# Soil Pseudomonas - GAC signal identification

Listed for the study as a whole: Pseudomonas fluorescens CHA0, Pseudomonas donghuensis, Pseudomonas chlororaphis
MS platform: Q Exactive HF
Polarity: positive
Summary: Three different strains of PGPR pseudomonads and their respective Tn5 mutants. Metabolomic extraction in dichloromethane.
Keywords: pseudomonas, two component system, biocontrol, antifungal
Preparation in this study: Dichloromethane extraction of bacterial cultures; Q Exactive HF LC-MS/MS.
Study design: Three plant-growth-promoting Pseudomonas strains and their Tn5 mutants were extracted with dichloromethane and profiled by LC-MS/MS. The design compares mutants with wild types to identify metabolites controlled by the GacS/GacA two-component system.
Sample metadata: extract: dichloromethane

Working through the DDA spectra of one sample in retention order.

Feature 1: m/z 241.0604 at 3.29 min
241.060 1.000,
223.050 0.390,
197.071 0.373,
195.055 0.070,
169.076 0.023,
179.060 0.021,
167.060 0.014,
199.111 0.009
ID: The ion is C13H9N2O3+.
Assigned peaks: 169.076 C11H9N2+; 179.060 C12H7N2+; 195.055 C12H7N2O+; 197.071 C12H9N2O+; 223.050 C13H7N2O2+; 241.060 C13H9N2O3+ (precursor)

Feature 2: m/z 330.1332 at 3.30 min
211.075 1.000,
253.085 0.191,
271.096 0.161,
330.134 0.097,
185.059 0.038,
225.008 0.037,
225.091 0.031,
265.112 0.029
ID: The ion is C18H20NO5+.
Assigned peaks: 211.075 C14H11O2+; 253.085 C16H13O3+; 271.096 C16H15O4+; 330.134 C18H20NO5+ (precursor)

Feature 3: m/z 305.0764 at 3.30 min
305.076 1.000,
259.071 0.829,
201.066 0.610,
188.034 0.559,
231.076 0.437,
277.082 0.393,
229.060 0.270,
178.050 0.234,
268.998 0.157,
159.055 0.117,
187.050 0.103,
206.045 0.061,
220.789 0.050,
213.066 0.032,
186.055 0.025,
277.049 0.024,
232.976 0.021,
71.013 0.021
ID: The ion is C14H13N2O6+.
Assigned peaks: 159.055 C9H7N2O+; 178.050 C9H8NO3+; 187.050 C10H7N2O2+; 188.034 C10H6NO3+; 201.066 C11H9N2O2+; 206.045 C10H8NO4+; 229.060 C12H9N2O3+; 231.076 C12H11N2O3+; 259.071 C13H11N2O4+; 277.082 C13H13N2O5+; 305.076 C14H13N2O6+ (precursor)

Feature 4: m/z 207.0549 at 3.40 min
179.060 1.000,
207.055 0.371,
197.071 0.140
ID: C13H8N2O2, seen as [M+H-H2O]+; assigned to phenazine-1-carboxylic acid, O=C(O)c1cccc2nc3ccccc3nc12.
Assigned peaks: 179.060 C12H7N2+; 207.055 C13H7N2O+ (precursor)
Structure candidates for C13H8N2O2 [M+H-H2O]+, most likely first: phenazine-1-carboxylic acid, O=C(O)c1cccc2nc3ccccc3nc12, p=96%; other, p=4%

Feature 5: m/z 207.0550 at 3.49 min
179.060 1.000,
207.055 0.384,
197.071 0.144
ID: C13H8N2O2, seen as [M+H-H2O]+; assigned to phenazine-1-carboxylic acid, O=C(O)c1cccc2nc3ccccc3nc12.
Assigned peaks: 179.060 C12H7N2+; 207.055 C13H7N2O+ (precursor)
Structure candidates for C13H8N2O2 [M+H-H2O]+, most likely first: phenazine-1-carboxylic acid, O=C(O)c1cccc2nc3ccccc3nc12, p=96%; other, p=4%

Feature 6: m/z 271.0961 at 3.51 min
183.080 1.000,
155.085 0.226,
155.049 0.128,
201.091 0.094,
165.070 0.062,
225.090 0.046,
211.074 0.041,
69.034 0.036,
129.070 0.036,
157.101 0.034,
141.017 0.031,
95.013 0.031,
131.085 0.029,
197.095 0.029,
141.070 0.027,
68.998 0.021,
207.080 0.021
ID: The ion is C16H15O4+.
Assigned peaks: 155.049 C11H7O+; 155.085 C12H11+; 165.070 C13H9+; 183.080 C13H11O+; 201.091 C13H13O2+; 225.090 C15H13O2+

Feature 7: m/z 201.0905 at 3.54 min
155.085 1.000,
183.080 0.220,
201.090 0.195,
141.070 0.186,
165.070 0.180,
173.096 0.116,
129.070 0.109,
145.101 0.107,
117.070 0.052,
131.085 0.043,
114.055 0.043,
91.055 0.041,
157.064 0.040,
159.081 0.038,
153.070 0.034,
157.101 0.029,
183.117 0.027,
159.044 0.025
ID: The ion is C13H13O2+.
Assigned peaks: 91.055 C7H7+; 117.070 C9H9+; 129.070 C10H9+; 131.085 C10H11+; 141.070 C11H9+; 145.101 C11H13+; 155.085 C12H11+; 157.064 C11H9O+; 165.070 C13H9+; 173.096 C12H13O+; 183.080 C13H11O+; 201.090 C13H13O2+ (precursor)

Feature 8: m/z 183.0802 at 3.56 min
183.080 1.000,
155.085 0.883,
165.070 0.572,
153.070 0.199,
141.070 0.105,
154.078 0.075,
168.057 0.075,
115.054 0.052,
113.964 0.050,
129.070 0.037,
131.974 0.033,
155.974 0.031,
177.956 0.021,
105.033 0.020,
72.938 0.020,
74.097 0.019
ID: The ion is C13H11O+.
Assigned peaks: 115.054 C9H7+; 129.070 C10H9+; 141.070 C11H9+; 153.070 C12H9+; 155.085 C12H11+; 165.070 C13H9+; 183.080 C13H11O+ (precursor)

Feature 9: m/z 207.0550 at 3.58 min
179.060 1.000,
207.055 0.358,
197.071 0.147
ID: C13H8N2O2, seen as [M+H-H2O]+; assigned to phenazine-1-carboxylic acid, O=C(O)c1cccc2nc3ccccc3nc12.
Assigned peaks: 179.060 C12H7N2+; 207.055 C13H7N2O+ (precursor)
Structure candidates for C13H8N2O2 [M+H-H2O]+, most likely first: phenazine-1-carboxylic acid, O=C(O)c1cccc2nc3ccccc3nc12, p=96%; other, p=4%

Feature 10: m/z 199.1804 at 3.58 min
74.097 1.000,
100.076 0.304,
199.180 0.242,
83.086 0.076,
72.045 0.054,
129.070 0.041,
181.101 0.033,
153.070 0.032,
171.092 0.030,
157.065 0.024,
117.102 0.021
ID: Ion C11H23N2O+, likely [M+H]+ of C11H22N2O; structure open. Class: Organic carbonic acids and derivatives.
Assigned peaks: 72.045 C3H6NO+; 74.097 C4H12N+; 83.086 C6H11+; 100.076 C5H10NO+; 199.180 C11H23N2O+ (precursor)
Structure candidates for C11H22N2O [M+H]+, most likely first: 3-cyclohexyl-1,1-diethylurea, CCN(CC)C(=O)NC1CCCCC1, p=20%; other, p=80%

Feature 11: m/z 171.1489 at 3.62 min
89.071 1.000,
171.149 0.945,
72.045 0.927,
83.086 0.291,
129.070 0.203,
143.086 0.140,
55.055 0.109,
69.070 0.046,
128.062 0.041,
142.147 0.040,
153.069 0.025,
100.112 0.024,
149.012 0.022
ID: Ion C9H19N2O+, likely [M+H]+ of C9H18N2O; structure open.
Assigned peaks: 55.055 C4H7+; 69.070 C5H9+; 72.045 C3H6NO+; 83.086 C6H11+; 89.071 C3H9N2O+; 171.149 C9H19N2O+ (precursor)
Structure candidates for C9H18N2O [M+H]+, most likely first: 3-Cyclohexyl-1,1-dimethylurea, CN(C)C(=O)NC1CCCCC1, p=49%; other, p=51%

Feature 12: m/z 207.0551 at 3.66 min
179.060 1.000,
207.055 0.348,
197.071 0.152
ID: C13H8N2O2, seen as [M+H-H2O]+; assigned to phenazine-1-carboxylic acid, O=C(O)c1cccc2nc3ccccc3nc12.
Assigned peaks: 179.060 C12H7N2+; 207.055 C13H7N2O+ (precursor)
Structure candidates for C13H8N2O2 [M+H-H2O]+, most likely first: phenazine-1-carboxylic acid, O=C(O)c1cccc2nc3ccccc3nc12, p=96%; other, p=4%

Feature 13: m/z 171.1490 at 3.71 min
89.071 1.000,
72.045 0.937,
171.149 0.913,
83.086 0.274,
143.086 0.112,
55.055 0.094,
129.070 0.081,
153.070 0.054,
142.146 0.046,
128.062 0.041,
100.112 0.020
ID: Ion C9H19N2O+, likely [M+H]+ of C9H18N2O; structure open.
Assigned peaks: 55.055 C4H7+; 72.045 C3H6NO+; 83.086 C6H11+; 89.071 C3H9N2O+; 171.149 C9H19N2O+ (precursor)
Structure candidates for C9H18N2O [M+H]+, most likely first: 3-Cyclohexyl-1,1-dimethylurea, CN(C)C(=O)NC1CCCCC1, p=49%; other, p=51%

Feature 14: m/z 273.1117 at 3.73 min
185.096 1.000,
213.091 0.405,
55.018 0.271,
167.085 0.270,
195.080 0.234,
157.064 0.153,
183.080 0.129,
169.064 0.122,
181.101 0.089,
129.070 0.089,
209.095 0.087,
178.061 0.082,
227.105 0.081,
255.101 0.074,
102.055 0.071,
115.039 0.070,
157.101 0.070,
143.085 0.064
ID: The ion is C16H17O4+.
Assigned peaks: 55.018 C3H3O+; 115.039 C5H7O3+; 129.070 C10H9+; 143.085 C11H11+; 157.064 C11H9O+; 157.101 C12H13+; 167.085 C13H11+; 181.101 C14H13+; 183.080 C13H11O+; 185.096 C13H13O+; 195.080 C14H11O+; 213.091 C14H13O2+; 255.101 C16H15O3+

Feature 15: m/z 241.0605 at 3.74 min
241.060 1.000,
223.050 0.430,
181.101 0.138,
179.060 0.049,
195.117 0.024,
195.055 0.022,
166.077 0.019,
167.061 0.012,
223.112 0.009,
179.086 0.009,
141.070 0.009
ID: Ion C13H9N2O3+, likely [M+H]+ of C13H8N2O3; structure open. Class: Diazanaphthalenes.
Assigned peaks: 179.060 C12H7N2+; 195.055 C12H7N2O+; 223.050 C13H7N2O2+; 241.060 C13H9N2O3+ (precursor)
Structure candidates for C13H8N2O3 [M+H]+, most likely first: 2-Hydroxyphenanzine-1-Carboxylic acid, O=C(O)c1c2[nH]c3ccccc3nc-2ccc1=O, p=10%; 6-hydroxyphenazine-1-carboxylic acid, O=C(O)c1cccc2nc3c(O)cccc3nc12, p=10%; 1,4-DPCA, O=C(O)c1c[nH]c2c(ccc3cccnc32)c1=O, p=7%; other, p=73%

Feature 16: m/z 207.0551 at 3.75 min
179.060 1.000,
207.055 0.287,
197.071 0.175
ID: C13H8N2O2, seen as [M+H-H2O]+; assigned to phenazine-1-carboxylic acid, O=C(O)c1cccc2nc3ccccc3nc12.
Assigned peaks: 179.060 C12H7N2+; 207.055 C13H7N2O+ (precursor)
Structure candidates for C13H8N2O2 [M+H-H2O]+, most likely first: phenazine-1-carboxylic acid, O=C(O)c1cccc2nc3ccccc3nc12, p=96%; other, p=4%

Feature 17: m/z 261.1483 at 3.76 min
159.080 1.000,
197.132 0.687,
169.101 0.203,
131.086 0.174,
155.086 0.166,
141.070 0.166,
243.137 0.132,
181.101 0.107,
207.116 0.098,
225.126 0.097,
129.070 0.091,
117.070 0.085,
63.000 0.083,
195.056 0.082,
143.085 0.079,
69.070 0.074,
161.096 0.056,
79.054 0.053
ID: The ion is C16H21O3+.
Assigned peaks: 69.070 C5H9+; 79.054 C6H7+; 117.070 C9H9+; 129.070 C10H9+; 131.086 C10H11+; 141.070 C11H9+; 143.085 C11H11+; 155.086 C12H11+; 159.080 C11H11O+; 161.096 C11H13O+; 169.101 C13H13+; 181.101 C14H13+; 197.132 C15H17+; 207.116 C16H15+

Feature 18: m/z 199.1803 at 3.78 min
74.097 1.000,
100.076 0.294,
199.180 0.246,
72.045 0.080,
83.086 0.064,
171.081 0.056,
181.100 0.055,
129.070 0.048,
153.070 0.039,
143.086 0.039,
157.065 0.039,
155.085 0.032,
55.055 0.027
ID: Ion C11H23N2O+, likely [M+H]+ of C11H22N2O; structure open. Class: Organic carbonic acids and derivatives.
Assigned peaks: 72.045 C3H6NO+; 74.097 C4H12N+; 83.086 C6H11+; 100.076 C5H10NO+; 199.180 C11H23N2O+ (precursor)
Structure candidates for C11H22N2O [M+H]+, most likely first: 3-cyclohexyl-1,1-diethylurea, CCN(CC)C(=O)NC1CCCCC1, p=20%; other, p=80%

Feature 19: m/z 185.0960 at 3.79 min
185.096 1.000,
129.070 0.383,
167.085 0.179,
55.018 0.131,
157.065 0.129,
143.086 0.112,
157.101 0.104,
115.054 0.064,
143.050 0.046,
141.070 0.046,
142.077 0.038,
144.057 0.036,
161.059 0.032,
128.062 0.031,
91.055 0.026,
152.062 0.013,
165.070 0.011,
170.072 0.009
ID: The ion is C13H13O+. Possibly an in-source product of 14.
Assigned peaks: 55.018 C3H3O+; 91.055 C7H7+; 115.054 C9H7+; 129.070 C10H9+; 141.070 C11H9+; 142.077 C11H10+•; 143.050 C10H7O+; 143.086 C11H11+; 157.065 C11H9O+; 157.101 C12H13+; 167.085 C13H11+; 185.096 C13H13O+ (precursor)

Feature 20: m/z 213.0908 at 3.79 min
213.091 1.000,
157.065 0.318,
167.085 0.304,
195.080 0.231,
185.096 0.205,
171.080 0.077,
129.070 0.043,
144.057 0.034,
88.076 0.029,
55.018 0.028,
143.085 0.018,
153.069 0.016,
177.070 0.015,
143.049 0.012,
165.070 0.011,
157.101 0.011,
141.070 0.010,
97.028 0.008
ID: The ion is C14H13O2+. May be an in-source fragment of 14.
Assigned peaks: 55.018 C3H3O+; 129.070 C10H9+; 143.085 C11H11+; 144.057 C10H8O+•; 153.069 C12H9+; 157.065 C11H9O+; 167.085 C13H11+; 171.080 C12H11O+; 177.070 C14H9+; 185.096 C13H13O+; 195.080 C14H11O+; 213.091 C14H13O2+ (precursor)

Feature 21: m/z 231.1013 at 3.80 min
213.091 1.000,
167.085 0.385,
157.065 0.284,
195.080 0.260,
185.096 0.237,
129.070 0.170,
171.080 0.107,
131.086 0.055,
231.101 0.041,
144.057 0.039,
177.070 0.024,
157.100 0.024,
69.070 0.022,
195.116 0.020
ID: The ion is C14H15O3+.
Assigned peaks: 129.070 C10H9+; 131.086 C10H11+; 157.065 C11H9O+; 167.085 C13H11+; 171.080 C12H11O+; 185.096 C13H13O+; 195.080 C14H11O+; 213.091 C14H13O2+; 231.101 C14H15O3+ (precursor)

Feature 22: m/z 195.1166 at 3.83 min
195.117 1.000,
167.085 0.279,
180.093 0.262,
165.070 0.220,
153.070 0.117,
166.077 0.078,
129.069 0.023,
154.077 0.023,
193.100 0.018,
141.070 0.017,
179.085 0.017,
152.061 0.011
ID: The ion is C15H15+.
Assigned peaks: 129.069 C10H9+; 141.070 C11H9+; 153.070 C12H9+; 165.070 C13H9+; 166.077 C13H10+•; 167.085 C13H11+; 179.085 C14H11+; 180.093 C14H12+•; 195.117 C15H15+ (precursor)

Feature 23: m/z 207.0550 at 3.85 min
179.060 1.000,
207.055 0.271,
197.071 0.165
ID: C13H8N2O2, seen as [M+H-H2O]+; assigned to phenazine-1-carboxylic acid, O=C(O)c1cccc2nc3ccccc3nc12.
Assigned peaks: 179.060 C12H7N2+; 207.055 C13H7N2O+ (precursor)
Structure candidates for C13H8N2O2 [M+H-H2O]+, most likely first: phenazine-1-carboxylic acid, O=C(O)c1cccc2nc3ccccc3nc12, p=96%; other, p=4%

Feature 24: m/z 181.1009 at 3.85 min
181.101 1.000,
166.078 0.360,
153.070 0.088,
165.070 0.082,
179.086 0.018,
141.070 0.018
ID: The ion is C14H13+.
Assigned peaks: 141.070 C11H9+; 153.070 C12H9+; 165.070 C13H9+; 166.078 C13H10+•; 181.101 C14H13+ (precursor)

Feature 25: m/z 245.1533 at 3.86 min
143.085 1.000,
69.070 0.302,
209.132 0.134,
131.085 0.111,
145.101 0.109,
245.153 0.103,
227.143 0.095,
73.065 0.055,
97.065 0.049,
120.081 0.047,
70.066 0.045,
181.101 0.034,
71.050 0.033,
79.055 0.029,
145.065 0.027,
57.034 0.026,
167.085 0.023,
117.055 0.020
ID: The ion is C16H21O2+.
Assigned peaks: 69.070 C5H9+; 73.065 C4H9O+; 97.065 C6H9O+; 131.085 C10H11+; 143.085 C11H11+; 145.101 C11H13+; 209.132 C16H17+; 227.143 C16H19O+; 245.153 C16H21O2+ (precursor)

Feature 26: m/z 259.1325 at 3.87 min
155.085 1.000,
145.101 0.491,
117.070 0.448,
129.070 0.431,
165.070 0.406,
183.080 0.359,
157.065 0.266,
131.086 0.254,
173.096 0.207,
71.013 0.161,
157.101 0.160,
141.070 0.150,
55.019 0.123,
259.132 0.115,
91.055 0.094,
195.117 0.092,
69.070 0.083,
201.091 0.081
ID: The ion is C16H19O3+.
Assigned peaks: 55.019 C3H3O+; 69.070 C5H9+; 71.013 C3H3O2+; 91.055 C7H7+; 117.070 C9H9+; 129.070 C10H9+; 131.086 C10H11+; 141.070 C11H9+; 145.101 C11H13+; 155.085 C12H11+; 157.065 C11H9O+; 157.101 C12H13+; 165.070 C13H9+; 173.096 C12H13O+; 183.080 C13H11O+; 195.117 C15H15+; 201.091 C13H13O2+; 259.132 C16H19O3+ (precursor)

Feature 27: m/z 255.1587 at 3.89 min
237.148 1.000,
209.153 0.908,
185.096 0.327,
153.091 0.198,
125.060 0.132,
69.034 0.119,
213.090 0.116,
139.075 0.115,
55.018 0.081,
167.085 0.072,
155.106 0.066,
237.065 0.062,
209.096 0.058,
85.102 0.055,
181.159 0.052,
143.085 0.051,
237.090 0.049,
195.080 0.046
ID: Ion C14H23O4+, likely [M+H]+ of C14H22O4; structure open.
Assigned peaks: 55.018 C3H3O+; 69.034 C4H5O+; 85.102 C6H13+; 125.060 C7H9O2+; 139.075 C8H11O2+; 143.085 C11H11+; 153.091 C9H13O2+; 155.106 C9H15O2+; 167.085 C13H11+; 181.159 C12H21O+; 185.096 C13H13O+; 209.153 C13H21O2+; 237.148 C14H21O3+

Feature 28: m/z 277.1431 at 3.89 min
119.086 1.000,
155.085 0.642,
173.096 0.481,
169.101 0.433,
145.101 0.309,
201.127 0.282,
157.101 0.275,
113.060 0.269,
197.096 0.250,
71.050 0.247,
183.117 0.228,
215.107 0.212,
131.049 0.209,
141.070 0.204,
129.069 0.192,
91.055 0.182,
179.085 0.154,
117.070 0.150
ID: The ion is C16H21O4+.
Assigned peaks: 71.050 C4H7O+; 91.055 C7H7+; 113.060 C6H9O2+; 117.070 C9H9+; 119.086 C9H11+; 129.069 C10H9+; 131.049 C9H7O+; 141.070 C11H9+; 145.101 C11H13+; 155.085 C12H11+; 157.101 C12H13+; 169.101 C13H13+; 173.096 C12H13O+; 179.085 C14H11+; 183.117 C14H15+; 197.096 C14H13O+; 201.127 C14H17O+; 215.107 C14H15O2+

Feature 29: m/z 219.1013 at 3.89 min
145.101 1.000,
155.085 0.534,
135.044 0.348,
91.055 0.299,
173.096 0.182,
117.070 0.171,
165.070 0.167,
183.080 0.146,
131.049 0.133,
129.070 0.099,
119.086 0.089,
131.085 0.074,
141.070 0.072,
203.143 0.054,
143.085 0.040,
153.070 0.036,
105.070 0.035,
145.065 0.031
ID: The ion is C13H15O3+.
Assigned peaks: 91.055 C7H7+; 117.070 C9H9+; 119.086 C9H11+; 129.070 C10H9+; 131.049 C9H7O+; 131.085 C10H11+; 135.044 C8H7O2+; 141.070 C11H9+; 145.101 C11H13+; 155.085 C12H11+; 165.070 C13H9+; 173.096 C12H13O+; 183.080 C13H11O+
